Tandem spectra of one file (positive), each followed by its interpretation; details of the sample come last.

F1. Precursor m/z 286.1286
strong (>30%): 85.0285 [C4H5O2+] 209.0450 [C10H9O5+ loss of C3H11NO] 286.1289 [precursor] 125.0237 [C6H5O3+] 82.9451
medium (5-30%): 227.0553 [C10H11O6+ loss of C3H9N] 80.9481 166.9633 149.0190 90.9769 143.0344 [C6H7O4+] 150.0215 210.0486 136.0813 72.9966 179.1115 75.0251 89.0721 101.8811 60.0812 [C3H10N+] 89.0548
weak (<5%): 55.9065
-> The ion is C13H20NO6+. Estimated probability 0.95. Eluted at 0.4 min.

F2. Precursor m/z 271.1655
strong (>30%): 130.0503 [C5H8NO3+] 147.0768 [C5H11N2O3+] 125.0964 [C8H13O+] 129.0661 [C5H9N2O2+]
medium (5-30%): 84.0446 [C4H6NO+] 101.0710 [C4H9N2O+] 86.0965 [C5H12N+] 83.0605 [C4H7N2+] 97.1013 [C7H13+] 126.1280 [C8H16N+] 90.9766 142.1228 [C8H16NO+] 55.0548 [C4H7+] 220.9062 271.1647 [precursor] 248.9009 131.0536 80.9480
weak (<5%): 84.9599 174.9004 98.1045 107.0857 [C8H11+] 154.1994 268.2270 70.0195 102.8981 83.0856
-> Likely formula C13H22N2O4 ([M+H]+, ion C13H23N2O4+). Estimated probability 0.89. Eluted at 3.0 min.

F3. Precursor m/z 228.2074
strong (>30%): 72.0811 [C4H10N+] 183.1498 [C10H19N2O+ loss of C2H7N] 149.0599 156.1386 [C9H18NO+ loss of C3H8N2]
medium (5-30%): 163.9406 86.0966 [C5H12N+] 109.0654 [C7H9O+] 105.0335 [C7H5O+] 126.1282 [C8H16N+] 211.0969 90.9766 211.2623 86.8725 97.0644 [C6H9O+] 185.1035 81.0701 [C6H9+] 57.0704 [C4H9+] 189.2318 137.0186 64.9753
weak (<5%): 50.0481 66.9480
-> The ion is C12H26N3O+. Estimated probability 0.92. Eluted at 3.1 min.

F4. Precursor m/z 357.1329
strong (>30%): 264.0537 [C9H14NO6S+ loss of C3H11NO2] 184.0973 [C9H14NO3+] 127.0392 [C6H7O3+]
medium (5-30%): 59.0496 [C3H7O+] 185.0814 [C9H13O4+] 224.0224 [C6H10NO6S+] 167.0706 [C9H11O3+] 89.0598 124.0761 [C7H10NO+] 282.0646 [C9H16NO7S+ loss of C3H9NO] 90.9766 185.1005 265.0572 206.0119 322.0955 [C12H20NO7S+ loss of H2O + NH3] 204.0329 99.0441 [C5H7O2+] 133.0862 220.9346 95.0492 [C6H7O+] 126.0554 [C6H8NO2+]
weak (<5%): 91.8900 73.0287 [C3H5O2+] 57.0340 [C3H5O+] 109.0286 [C6H5O2+] 186.0847 97.0285 [C5H5O2+] 107.0492 [C7H7O+] 125.0600 [C7H9O2+] 99.0078 [C4H3O3+] 188.9856 [C6H5O5S+] 138.0222 [C3H8NO3S+]
-> [M+NH4]+ of topiramate (C12H21NO8S); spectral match. CC1(C)OC2COC3(COS(N)(=O)=O)OC(C)(C)OC3C2O1 A positional isomer or stereoisomer could give the same spectrum. Eluted at 3.4 min.

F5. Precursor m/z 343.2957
strong (>30%): 240.2324 [C15H30NO+]
medium (5-30%): 80.9480 90.9768 109.0650 [C7H9O+] 241.2359 277.8943 95.0858 [C7H11+] 224.1250 276.7165 260.0640 152.1514 73.1020 [C5H13+] 78.8836 78.8922 69.0702 [C5H9+] 127.8395 67.0999
-> The ion is C19H39N2O3+. Class: Carboxylic acids and derivatives. Estimated probability 0.99. Eluted at 4.2 min.

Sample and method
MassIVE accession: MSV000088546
